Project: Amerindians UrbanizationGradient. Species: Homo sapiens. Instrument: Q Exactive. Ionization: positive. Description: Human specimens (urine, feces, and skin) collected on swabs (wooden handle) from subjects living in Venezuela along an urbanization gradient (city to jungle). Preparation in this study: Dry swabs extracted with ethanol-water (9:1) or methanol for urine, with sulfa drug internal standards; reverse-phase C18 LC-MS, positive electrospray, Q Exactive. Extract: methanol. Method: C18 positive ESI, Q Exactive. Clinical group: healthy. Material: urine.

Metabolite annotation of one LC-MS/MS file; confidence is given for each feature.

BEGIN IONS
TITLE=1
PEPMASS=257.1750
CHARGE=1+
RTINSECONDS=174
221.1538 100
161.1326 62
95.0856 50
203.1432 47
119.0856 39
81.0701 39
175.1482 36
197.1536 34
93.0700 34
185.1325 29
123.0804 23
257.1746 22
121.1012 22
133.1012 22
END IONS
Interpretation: Composition C14H25O4+; not identified further. Confidence 1.00.
Peaks: 81.0701 C6H9+ loss of C8H16O4; 93.0700 C7H9+ loss of C7H16O4; 95.0856 C7H11+ loss of C7H14O4; 119.0856 C9H11+ loss of C5H14O4; 121.1012 C9H13+ loss of C5H12O4; 123.0804 C8H11O+ loss of C6H14O3; 133.1012 C10H13+ loss of C4H12O4; 161.1326 C12H17+ loss of C2H8O4; 175.1482 C13H19+ loss of CH6O4; 185.1325 C14H17+ loss of H8O4; 197.1536 C12H21O2+ loss of C2H4O2; 203.1432 C14H19O+ loss of 3 H2O; 221.1538 C14H21O2+ loss of 2 H2O; 257.1746 precursor

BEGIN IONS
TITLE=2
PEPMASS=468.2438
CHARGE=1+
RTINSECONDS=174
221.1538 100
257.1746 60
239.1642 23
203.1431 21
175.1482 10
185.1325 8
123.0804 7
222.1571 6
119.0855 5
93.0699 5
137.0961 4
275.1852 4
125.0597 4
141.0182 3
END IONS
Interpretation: C20H38NO11+; most likely C20H34O11 as [M+NH4]+. No structure assigned. Confidence 0.98.
Peaks: 93.0699 C7H9+; 119.0855 C9H11+; 123.0804 C8H11O+; 137.0961 C9H13O+; 175.1482 C13H19+; 185.1325 C14H17+; 203.1431 C14H19O+; 221.1538 C14H21O2+; 239.1642 C14H23O3+; 257.1746 C14H25O4+

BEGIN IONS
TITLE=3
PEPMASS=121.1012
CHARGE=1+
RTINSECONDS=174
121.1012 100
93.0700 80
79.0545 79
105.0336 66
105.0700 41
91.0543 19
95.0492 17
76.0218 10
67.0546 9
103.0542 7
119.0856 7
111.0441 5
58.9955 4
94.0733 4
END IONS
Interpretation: Composition C9H13+; not identified further. Confidence 1.00.
Peaks: 67.0546 C5H7+ loss of C4H6; 79.0545 C6H7+ loss of C3H6; 91.0543 C7H7+ loss of C2H6; 93.0700 C7H9+ loss of C2H4; 105.0700 C8H9+ loss of CH4; 121.1012 precursor

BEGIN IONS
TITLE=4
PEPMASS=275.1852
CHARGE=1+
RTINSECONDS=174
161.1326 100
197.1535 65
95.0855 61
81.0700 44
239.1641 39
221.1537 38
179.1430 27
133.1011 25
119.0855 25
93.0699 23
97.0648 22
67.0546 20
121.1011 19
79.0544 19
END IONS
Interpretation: C14H27O5+; most likely C14H26O5 as [M+H]+. No structure assigned. Confidence 0.99.
Peaks: 67.0546 C5H7+; 79.0544 C6H7+ loss of C8H20O5; 81.0700 C6H9+ loss of C8H18O5; 93.0699 C7H9+ loss of C7H18O5; 95.0855 C7H11+ loss of C7H16O5; 97.0648 C6H9O+ loss of C8H18O4; 119.0855 C9H11+ loss of C5H16O5; 121.1011 C9H13+ loss of C5H14O5; 133.1011 C10H13+ loss of C4H14O5; 161.1326 C12H17+ loss of C2H10O5; 179.1430 C12H19O+ loss of C2H8O4; 197.1535 C12H21O2+ loss of C2H6O3; 221.1537 C14H21O2+ loss of 3 H2O; 239.1641 C14H23O3+ loss of 2 H2O

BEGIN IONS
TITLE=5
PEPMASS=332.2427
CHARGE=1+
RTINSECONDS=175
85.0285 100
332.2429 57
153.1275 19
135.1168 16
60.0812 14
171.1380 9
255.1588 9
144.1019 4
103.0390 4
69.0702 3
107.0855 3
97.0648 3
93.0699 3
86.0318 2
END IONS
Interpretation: Lipid: CAR 10:0;O (C17H33NO5, [M+H]+). Only the carbons, unsaturation and extra oxygens of the chain are known.
Peaks: 60.0812 C3H10N+; 85.0285 C4H5O2+; 135.1168 C10H15+ loss of C7H19NO5; 153.1275 C10H17O+ loss of C7H17NO4; 171.1380 C10H19O2+ loss of C7H15NO3; 255.1588 C14H23O4+ loss of C3H11NO; 332.2429 precursor

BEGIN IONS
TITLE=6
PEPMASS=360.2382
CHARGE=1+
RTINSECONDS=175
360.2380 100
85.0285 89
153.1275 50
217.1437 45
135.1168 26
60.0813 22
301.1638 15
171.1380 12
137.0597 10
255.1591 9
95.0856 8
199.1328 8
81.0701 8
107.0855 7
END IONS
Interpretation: [M+H]+ of CAR 11:1;O2, C18H33NO6 (rule-based lipid annotation).
Peaks: 60.0813 C3H10N+; 81.0701 C6H9+; 85.0285 C4H5O2+; 95.0856 C7H11+; 107.0855 C8H11+; 135.1168 C10H15+; 137.0597 C8H9O2+; 153.1275 C10H17O+; 171.1380 C10H19O2+ loss of C8H15NO4; 199.1328 C11H19O3+ loss of C7H15NO3; 217.1437 C11H21O4+ loss of C7H13NO2; 255.1591 C14H23O4+ loss of C4H11NO2; 301.1638 C15H25O6+ loss of C3H9N; 360.2380 precursor

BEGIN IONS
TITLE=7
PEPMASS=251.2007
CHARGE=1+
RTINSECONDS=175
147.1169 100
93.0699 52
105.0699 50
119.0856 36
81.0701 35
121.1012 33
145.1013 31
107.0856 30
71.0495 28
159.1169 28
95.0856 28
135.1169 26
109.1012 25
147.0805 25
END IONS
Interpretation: Composition C16H27O2+; not identified further. Confidence 0.99.
Peaks: 71.0495 C4H7O+ loss of C12H20O; 81.0701 C6H9+ loss of C10H18O2; 93.0699 C7H9+ loss of C9H18O2; 95.0856 C7H11+ loss of C9H16O2; 105.0699 C8H9+ loss of C8H18O2; 107.0856 C8H11+ loss of C8H16O2; 109.1012 C8H13+ loss of C8H14O2; 119.0856 C9H11+ loss of C7H16O2; 121.1012 C9H13+ loss of C7H14O2; 135.1169 C10H15+ loss of C6H12O2; 147.1169 C11H15+ loss of C5H12O2

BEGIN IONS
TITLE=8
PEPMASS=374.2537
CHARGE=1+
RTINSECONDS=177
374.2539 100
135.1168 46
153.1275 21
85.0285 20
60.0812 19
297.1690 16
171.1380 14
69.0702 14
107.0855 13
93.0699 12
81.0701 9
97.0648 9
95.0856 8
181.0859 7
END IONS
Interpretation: Fragments are those of a acylcarnitine. Mass fits CAR 12:1;O2, C19H35NO6, as [M+H]+. The places of the oxygens and of any double bond are not determined.
Peaks: 60.0812 C3H10N+; 69.0702 C5H9+; 81.0701 C6H9+; 85.0285 C4H5O2+; 93.0699 C7H9+; 95.0856 C7H11+; 97.0648 C6H9O+; 107.0855 C8H11+; 135.1168 C10H15+; 153.1275 C10H17O+; 171.1380 C10H19O2+; 181.0859 C10H13O3+ loss of C9H23NO3; 297.1690 C16H25O5+ loss of C3H11NO; 374.2539 precursor

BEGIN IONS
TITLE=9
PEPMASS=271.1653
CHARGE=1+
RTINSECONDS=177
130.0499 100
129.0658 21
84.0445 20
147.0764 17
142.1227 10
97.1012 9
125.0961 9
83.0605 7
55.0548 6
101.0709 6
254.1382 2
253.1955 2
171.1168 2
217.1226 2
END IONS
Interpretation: C13H23N2O4+; most likely C13H22N2O4 as [M+H]+. No structure assigned. Likely class: Carboxylic acids and derivatives. Confidence 0.91.
Peaks: 55.0548 C4H7+; 83.0605 C4H7N2+ loss of C9H16O4; 84.0445 C4H6NO+ loss of C9H17NO3; 97.1012 C7H13+ loss of C6H10N2O4; 101.0709 C4H9N2O+ loss of C9H14O3; 125.0961 C8H13O+ loss of C5H10N2O3; 129.0658 C5H9N2O2+ loss of C8H14O2; 130.0499 C5H8NO3+ loss of C8H15NO; 142.1227 C8H16NO+ loss of C5H7NO3; 147.0764 C5H11N2O3+ loss of C8H12O

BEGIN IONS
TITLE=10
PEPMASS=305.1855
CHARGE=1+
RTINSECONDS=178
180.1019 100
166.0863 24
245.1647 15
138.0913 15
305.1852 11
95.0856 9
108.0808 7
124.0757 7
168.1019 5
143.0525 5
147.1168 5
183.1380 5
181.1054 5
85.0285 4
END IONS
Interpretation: Composition C17H25N2O3+; not identified further. Confidence 0.98.
Peaks: 85.0285 C4H5O2+; 95.0856 C7H11+; 108.0808 C7H10N+ loss of C10H15NO3; 124.0757 C7H10NO+ loss of C10H15NO2; 138.0913 C8H12NO+ loss of C9H13NO2; 147.1168 C11H15+ loss of C6H10N2O3; 166.0863 C9H12NO2+ loss of C8H13NO; 168.1019 C9H14NO2+ loss of C8H11NO; 180.1019 C10H14NO2+ loss of C7H11NO; 183.1380 C11H19O2+ loss of C6H6N2O; 245.1647 C15H21N2O+ loss of C2H4O2; 305.1852 precursor

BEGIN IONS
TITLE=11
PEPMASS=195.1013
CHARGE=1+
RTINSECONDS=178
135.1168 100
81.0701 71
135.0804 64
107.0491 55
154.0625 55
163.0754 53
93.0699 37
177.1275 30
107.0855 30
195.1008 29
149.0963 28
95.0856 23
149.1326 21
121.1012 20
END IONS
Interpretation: Composition C11H15O3+; not identified further. Confidence 1.00.
Peaks: 81.0701 C6H9+ loss of C5H6O3; 93.0699 C7H9+ loss of C4H6O3; 95.0856 C7H11+ loss of C4H4O3; 107.0491 C7H7O+ loss of C4H8O2; 107.0855 C8H11+ loss of C3H4O3; 121.1012 C9H13+ loss of C2H2O3; 135.0804 C9H11O+ loss of C2H4O2; 149.0963 C10H13O+ loss of CH2O2; 154.0625 C8H10O3+•; 163.0754 C10H11O2+ loss of CH4O; 195.1008 precursor

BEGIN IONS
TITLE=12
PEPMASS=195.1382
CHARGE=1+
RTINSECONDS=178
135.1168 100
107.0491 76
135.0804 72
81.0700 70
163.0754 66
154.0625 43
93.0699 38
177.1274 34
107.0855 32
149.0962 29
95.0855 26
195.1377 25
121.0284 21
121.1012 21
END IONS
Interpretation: Composition C12H19O2+; not identified further. Confidence 1.00.
Peaks: 81.0700 C6H9+ loss of C6H10O2; 93.0699 C7H9+ loss of C5H10O2; 95.0855 C7H11+ loss of C5H8O2; 107.0491 C7H7O+ loss of C5H12O; 107.0855 C8H11+ loss of C4H8O2; 121.1012 C9H13+ loss of C3H6O2; 135.0804 C9H11O+ loss of C3H8O; 135.1168 C10H15+ loss of C2H4O2; 149.0962 C10H13O+ loss of C2H6O; 177.1274 C12H17O+ loss of H2O; 195.1377 precursor

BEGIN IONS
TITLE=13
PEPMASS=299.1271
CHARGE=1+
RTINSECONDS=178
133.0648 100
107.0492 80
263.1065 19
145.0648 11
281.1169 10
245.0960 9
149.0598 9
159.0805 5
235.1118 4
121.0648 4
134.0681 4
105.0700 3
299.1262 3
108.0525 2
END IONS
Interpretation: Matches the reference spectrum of Enterolactone. Formula C18H18O4, ion [M+H]+, structure O=C1OCC(Cc2cccc(O)c2)C1Cc1cccc(O)c1. A positional isomer or stereoisomer could give the same spectrum.
Peaks: 105.0700 C8H9+ loss of C10H10O4; 107.0492 C7H7O+ from *Cc1cccc(O)c1; 121.0648 C8H9O+ loss of C10H10O3; 133.0648 C9H9O+ loss of C9H10O3; 145.0648 C10H9O+ loss of C8H10O3; 149.0598 C9H9O2+ loss of C9H10O2; 159.0805 C11H11O+ loss of C7H8O3; 235.1118 C17H15O+ loss of CH2O2 + H2O; 245.0960 C18H13O+ loss of 3 H2O; 263.1065 C18H15O2+ loss of 2 H2O; 281.1169 C18H17O3+ loss of H2O; 299.1262 precursor

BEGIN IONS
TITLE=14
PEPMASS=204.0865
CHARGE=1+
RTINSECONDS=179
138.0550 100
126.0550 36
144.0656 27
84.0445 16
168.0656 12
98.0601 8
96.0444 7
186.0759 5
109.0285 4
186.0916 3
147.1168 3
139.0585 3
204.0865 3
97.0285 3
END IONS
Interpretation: Composition C8H14NO5+; not identified further. Likely class: Organooxygen compounds. Confidence 1.00.
Peaks: 84.0445 C4H6NO+ loss of C4H8O4; 96.0444 C5H6NO+ loss of C3H8O4; 98.0601 C5H8NO+ loss of C3H6O4; 126.0550 C6H8NO2+ loss of C2H6O3; 138.0550 C7H8NO2+ loss of CH6O3; 144.0656 C6H10NO3+ loss of C2H4O2; 168.0656 C8H10NO3+ loss of 2 H2O; 186.0759 C8H12NO4+ loss of H2O; 204.0865 precursor

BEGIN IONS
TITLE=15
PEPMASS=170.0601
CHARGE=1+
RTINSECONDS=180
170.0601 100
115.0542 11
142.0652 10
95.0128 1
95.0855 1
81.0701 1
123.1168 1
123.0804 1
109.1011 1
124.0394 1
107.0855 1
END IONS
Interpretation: Composition C11H8NO+; not identified further. Confidence 1.00.
Peaks: 115.0542 C9H7+ loss of C2HNO; 142.0652 C10H8N+ loss of CO; 170.0601 precursor
Possible structures for C11H9NO2 [M+H-H2O]+ (probability): Indoleacrylic acid, O=C(O)C=Cc1c[nH]c2ccccc12: 30%; 3-amino-2-naphthoic acid, Nc1cc2ccccc2cc1C(=O)O: 4%; other: 66%

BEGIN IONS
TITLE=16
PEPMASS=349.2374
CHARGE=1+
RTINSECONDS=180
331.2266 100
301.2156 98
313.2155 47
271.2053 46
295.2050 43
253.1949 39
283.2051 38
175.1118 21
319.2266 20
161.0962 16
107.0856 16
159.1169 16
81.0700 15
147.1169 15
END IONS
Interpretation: Composition C21H33O4+; not identified further. Confidence 1.00.
Peaks: 81.0700 C6H9+; 107.0856 C8H11+; 147.1169 C11H15+; 159.1169 C12H15+ loss of C9H18O4; 161.0962 C11H13O+ loss of C10H20O3; 175.1118 C12H15O+ loss of C9H18O3; 253.1949 C19H25+ loss of C2H8O4; 271.2053 C19H27O+ loss of C2H6O3; 283.2051 C20H27O+ loss of CH6O3; 295.2050 C21H27O+ loss of 3 H2O; 301.2156 C20H29O2+ loss of CH4O2; 313.2155 C21H29O2+ loss of 2 H2O; 319.2266 C20H31O3+ loss of CH2O; 331.2266 C21H31O3+ loss of H2O

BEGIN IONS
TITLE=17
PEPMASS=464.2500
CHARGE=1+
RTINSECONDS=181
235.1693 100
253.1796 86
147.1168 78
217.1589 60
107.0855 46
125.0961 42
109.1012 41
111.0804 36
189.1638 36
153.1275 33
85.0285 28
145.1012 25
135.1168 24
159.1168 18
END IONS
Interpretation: C21H38NO10+; most likely C21H34O10 as [M+NH4]+. No structure assigned. Confidence 0.96.
Peaks: 85.0285 C4H5O2+; 107.0855 C8H11+; 109.1012 C8H13+; 111.0804 C7H11O+; 125.0961 C8H13O+; 135.1168 C10H15+; 145.1012 C11H13+; 147.1168 C11H15+; 153.1275 C10H17O+; 159.1168 C12H15+; 189.1638 C14H21+; 217.1589 C15H21O+; 235.1693 C15H23O2+; 253.1796 C15H25O3+

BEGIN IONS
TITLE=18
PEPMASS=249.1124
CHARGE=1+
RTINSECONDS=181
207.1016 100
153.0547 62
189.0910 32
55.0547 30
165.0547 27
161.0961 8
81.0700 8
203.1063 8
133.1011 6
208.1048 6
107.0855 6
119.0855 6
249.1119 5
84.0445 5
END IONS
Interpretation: Composition C14H17O4+; not identified further. Confidence 1.00.
Peaks: 55.0547 C4H7+ loss of C10H10O4; 81.0700 C6H9+ loss of C8H8O4; 107.0855 C8H11+ loss of C6H6O4; 119.0855 C9H11+ loss of C5H6O4; 133.1011 C10H13+ loss of C4H4O4; 153.0547 C8H9O3+ loss of C6H8O; 161.0961 C11H13O+ loss of C3H4O3; 165.0547 C9H9O3+ loss of C5H8O; 189.0910 C12H13O2+ loss of C2H4O2; 203.1063 C13H15O2+ loss of CH2O2; 207.1016 C12H15O3+ loss of C2H2O; 249.1119 precursor

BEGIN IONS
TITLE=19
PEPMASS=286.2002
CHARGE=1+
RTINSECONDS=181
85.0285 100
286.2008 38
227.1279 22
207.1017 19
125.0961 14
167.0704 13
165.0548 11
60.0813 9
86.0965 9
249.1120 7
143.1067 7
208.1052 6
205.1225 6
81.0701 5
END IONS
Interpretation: CAR 8:1, C15H27NO4, [M+H]+; acylcarnitine by its class-specific fragments.
Peaks: 60.0813 C3H10N+; 81.0701 C6H9+; 85.0285 C4H5O2+; 86.0965 C5H12N+; 125.0961 C8H13O+ loss of C7H15NO3; 143.1067 C8H15O2+ loss of C7H13NO2; 205.1225 C13H17O2+ loss of C2H11NO2; 227.1279 C12H19O4+ loss of C3H9N; 286.2008 precursor

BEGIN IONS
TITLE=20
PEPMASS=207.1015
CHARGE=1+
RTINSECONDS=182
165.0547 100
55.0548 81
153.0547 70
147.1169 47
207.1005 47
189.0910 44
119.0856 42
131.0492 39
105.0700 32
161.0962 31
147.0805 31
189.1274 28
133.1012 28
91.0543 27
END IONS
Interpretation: Composition C12H15O3+; not identified further. Confidence 0.99.
Peaks: 55.0548 C4H7+ loss of C8H8O3; 91.0543 C7H7+ loss of C5H8O3; 105.0700 C8H9+ loss of C4H6O3; 119.0856 C9H11+ loss of C3H4O3; 131.0492 C9H7O+ loss of C3H8O2; 133.1012 C10H13+ loss of C2H2O3; 147.0805 C10H11O+ loss of C2H4O2; 153.0547 C8H9O3+ loss of C4H6; 161.0962 C11H13O+ loss of CH2O2; 165.0547 C9H9O3+ loss of C3H6; 189.0910 C12H13O2+ loss of H2O; 207.1005 precursor

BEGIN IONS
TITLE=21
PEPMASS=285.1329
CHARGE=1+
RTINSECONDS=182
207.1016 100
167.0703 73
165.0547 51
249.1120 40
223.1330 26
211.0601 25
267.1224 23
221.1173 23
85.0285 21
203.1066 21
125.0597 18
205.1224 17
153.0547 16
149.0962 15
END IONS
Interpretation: C14H21O6+; most likely C14H20O6 as [M+H]+. No structure assigned. Confidence 0.98.
Peaks: 85.0285 C4H5O2+; 125.0597 C7H9O2+ loss of C7H12O4; 149.0962 C10H13O+ loss of C4H8O5; 153.0547 C8H9O3+ loss of C6H12O3; 165.0547 C9H9O3+ loss of C5H12O3; 167.0703 C9H11O3+ loss of C5H10O3; 203.1066 C13H15O2+ loss of CH6O4; 205.1224 C13H17O2+ loss of CH4O4; 207.1016 C12H15O3+ loss of C2H6O3; 211.0601 C10H11O5+ loss of C4H10O; 221.1173 C13H17O3+ loss of CH2O2 + H2O; 223.1330 C13H19O3+ loss of CH2O3; 249.1120 C14H17O4+ loss of 2 H2O; 267.1224 C14H19O5+ loss of H2O
Possible structures for C14H20O6 [M+H]+ (probability): Cc1c(CCCC(C)O)oc(CCC(=O)O)c1C(=O)O: 21%; other: 79%

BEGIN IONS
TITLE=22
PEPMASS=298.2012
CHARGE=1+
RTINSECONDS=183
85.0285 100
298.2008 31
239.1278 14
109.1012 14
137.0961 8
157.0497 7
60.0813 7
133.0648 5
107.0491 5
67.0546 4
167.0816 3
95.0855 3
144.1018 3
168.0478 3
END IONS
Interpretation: Lipid: CAR 9:2 (C16H27NO4, [M+H]+). The chain is known only by its carbons and double bonds.
Peaks: 60.0813 C3H10N+; 85.0285 C4H5O2+; 107.0491 C7H7O+ loss of C9H21NO3; 109.1012 C8H13+ loss of C8H15NO4; 133.0648 C9H9O+ loss of C7H19NO3; 137.0961 C9H13O+ loss of C7H15NO3; 157.0497 C7H9O4+ loss of C9H19N; 239.1278 C13H19O4+ loss of C3H9N; 298.2008 precursor

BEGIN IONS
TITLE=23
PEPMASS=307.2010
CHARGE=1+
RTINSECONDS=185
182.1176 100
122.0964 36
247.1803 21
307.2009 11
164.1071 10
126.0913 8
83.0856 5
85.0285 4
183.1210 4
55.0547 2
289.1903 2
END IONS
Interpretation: Best ion formula, uncertain: C17H27N2O3+. Confidence 0.51.
Peaks: 83.0856 C6H11+; 85.0285 C4H5O2+; 122.0964 C8H12N+ loss of C9H15NO3; 126.0913 C7H12NO+ loss of C10H15NO2; 164.1071 C10H14NO+ loss of C7H13NO2; 182.1176 C10H16NO2+ loss of C7H11NO; 247.1803 C15H23N2O+ loss of C2H4O2; 307.2009 precursor

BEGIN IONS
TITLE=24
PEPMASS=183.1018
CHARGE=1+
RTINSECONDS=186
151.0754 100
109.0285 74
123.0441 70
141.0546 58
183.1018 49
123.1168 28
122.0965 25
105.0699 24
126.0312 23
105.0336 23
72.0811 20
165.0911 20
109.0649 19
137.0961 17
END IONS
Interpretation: Composition C10H15O3+; not identified further. Confidence 1.00.
Peaks: 105.0336 C7H5O+ loss of C3H10O2; 105.0699 C8H9+ loss of C2H6O3; 109.0285 C6H5O2+ loss of C4H10O; 109.0649 C7H9O+ loss of C3H6O2; 123.0441 C7H7O2+ loss of C3H8O; 126.0312 C6H6O3+•; 137.0961 C9H13O+ loss of CH2O2; 141.0546 C7H9O3+ loss of C3H6; 151.0754 C9H11O2+ loss of CH4O; 165.0911 C10H13O2+ loss of H2O; 183.1018 precursor

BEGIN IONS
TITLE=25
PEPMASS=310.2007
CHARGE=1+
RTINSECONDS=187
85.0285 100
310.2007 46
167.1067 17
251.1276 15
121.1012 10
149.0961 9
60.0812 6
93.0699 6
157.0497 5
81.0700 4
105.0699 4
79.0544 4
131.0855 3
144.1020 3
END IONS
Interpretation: acylcarnitine; CAR 10:3; C17H27NO4; [M+H]+. Double-bond position and branching are not determined.
Peaks: 60.0812 C3H10N+; 81.0700 C6H9+; 85.0285 C4H5O2+; 93.0699 C7H9+; 121.1012 C9H13+ loss of C8H15NO4; 149.0961 C10H13O+ loss of C7H15NO3; 157.0497 C7H9O4+ loss of C10H19N; 167.1067 C10H15O2+ loss of C7H13NO2; 251.1276 C14H19O4+ loss of C3H9N; 310.2007 precursor

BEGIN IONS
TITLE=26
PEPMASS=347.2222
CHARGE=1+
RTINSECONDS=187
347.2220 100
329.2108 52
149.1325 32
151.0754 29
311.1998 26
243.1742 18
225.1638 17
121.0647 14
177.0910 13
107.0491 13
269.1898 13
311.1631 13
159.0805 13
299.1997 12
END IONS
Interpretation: C21H31O4+; most likely C21H30O4 as [M+H]+. No structure assigned. Likely class: Steroids and steroid derivatives. Confidence 0.70.
Peaks: 107.0491 C7H7O+; 121.0647 C8H9O+; 149.1325 C11H17+ loss of C10H14O4; 151.0754 C9H11O2+ loss of C12H20O2; 159.0805 C11H11O+ loss of C10H20O3; 177.0910 C11H13O2+ loss of C10H18O2; 225.1638 C17H21+ loss of C4H10O4; 243.1742 C17H23O+ loss of C4H8O3; 269.1898 C19H25O+ loss of C2H6O3; 299.1997 C20H27O2+ loss of CH4O2; 311.1998 C21H27O2+ loss of 2 H2O; 329.2108 C21H29O3+ loss of H2O; 347.2220 precursor
Possible structures (probability): Tetrahydrocortisone, CC12CCC(O)CC1CCC1C2C(=O)CC2(C)C1CCC2(O)C(=O)CO as [M+H-H2O]+: 19%; CC12CCCC=C1CCC1C2C(=O)CC2(C)C1CCC2(O)C(=O)CO as [M+H]+: 9%; 21-hydroxy-5beta-pregnane-3,11,20-trione, CC12CC(=O)C3C(CCC4CC(=O)CCC43C)C1CCC2C(=O)CO as [M+H]+: 6%; other: 66%

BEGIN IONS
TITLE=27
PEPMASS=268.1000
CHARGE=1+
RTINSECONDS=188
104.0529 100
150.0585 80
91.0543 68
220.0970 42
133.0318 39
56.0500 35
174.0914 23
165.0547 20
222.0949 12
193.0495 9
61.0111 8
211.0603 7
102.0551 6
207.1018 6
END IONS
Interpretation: [M+H]+ of C13H17NO3S; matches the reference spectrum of CSCCC(NC(=O)Cc1ccccc1)C(=O)O.
Peaks: 56.0500 C3H6N+; 61.0111 C2H5S+; 91.0543 C7H7+ benzyl/tropylium; 102.0551 C4H8NO2+ loss of C9H10OS; 104.0529 C4H10NS+ loss of C9H8O3; 133.0318 C5H9O2S+ from *C(CCSC)C(=O)O; 150.0585 C5H12NO2S+ from *NC(CCSC)C(=O)O; 174.0914 C11H12NO+ loss of C2H6O2S; 220.0970 C12H14NO3+ loss of CH4S; 222.0949 C12H16NOS+ loss of CH2O2

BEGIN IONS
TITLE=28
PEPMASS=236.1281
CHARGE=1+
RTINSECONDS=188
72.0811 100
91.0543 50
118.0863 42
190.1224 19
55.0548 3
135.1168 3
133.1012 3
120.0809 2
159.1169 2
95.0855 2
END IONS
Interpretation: [M+H]+ of C13H17NO3; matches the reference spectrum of CC(C)C(NC(=O)Cc1ccccc1)C(=O)O.
Peaks: 55.0548 C4H7+ loss of C9H11NO3; 72.0811 C4H10N+ valine immonium; 91.0543 C7H7+ benzyl/tropylium; 118.0863 C5H12NO2+ from *NC(C(=O)O)C(C)C; 190.1224 C12H16NO+ loss of CH2O2

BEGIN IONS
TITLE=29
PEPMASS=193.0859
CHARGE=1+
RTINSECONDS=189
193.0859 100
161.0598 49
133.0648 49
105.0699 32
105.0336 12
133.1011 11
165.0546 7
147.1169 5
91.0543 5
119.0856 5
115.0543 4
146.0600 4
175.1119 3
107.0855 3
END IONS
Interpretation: Composition C11H13O3+; not identified further. Confidence 1.00.
Peaks: 91.0543 C7H7+ loss of C4H6O3; 105.0336 C7H5O+ loss of C4H8O2; 105.0699 C8H9+ loss of C3H4O3; 107.0855 C8H11+ loss of C3H2O3; 115.0543 C9H7+ loss of C2H6O3; 119.0856 C9H11+ loss of C2H2O3; 133.0648 C9H9O+ loss of C2H4O2; 161.0598 C10H9O2+ loss of CH4O; 165.0546 C9H9O3+ loss of C2H4; 193.0859 precursor

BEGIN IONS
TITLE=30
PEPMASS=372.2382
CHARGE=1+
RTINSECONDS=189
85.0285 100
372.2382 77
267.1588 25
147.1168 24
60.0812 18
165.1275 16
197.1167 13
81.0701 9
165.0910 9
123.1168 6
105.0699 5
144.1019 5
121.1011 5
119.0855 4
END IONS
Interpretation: Lipid: CAR 12:2;O2 (C19H33NO6, [M+H]+).
Peaks: 60.0812 C3H10N+; 81.0701 C6H9+; 85.0285 C4H5O2+; 105.0699 C8H9+; 119.0855 C9H11+; 121.1011 C9H13+; 123.1168 C9H15+; 144.1019 C7H14NO2+; 147.1168 C11H15+; 165.0910 C10H13O2+; 165.1275 C11H17O+; 197.1167 C11H17O3+ loss of C8H17NO3; 267.1588 C15H23O4+ loss of C4H11NO2; 372.2382 precursor
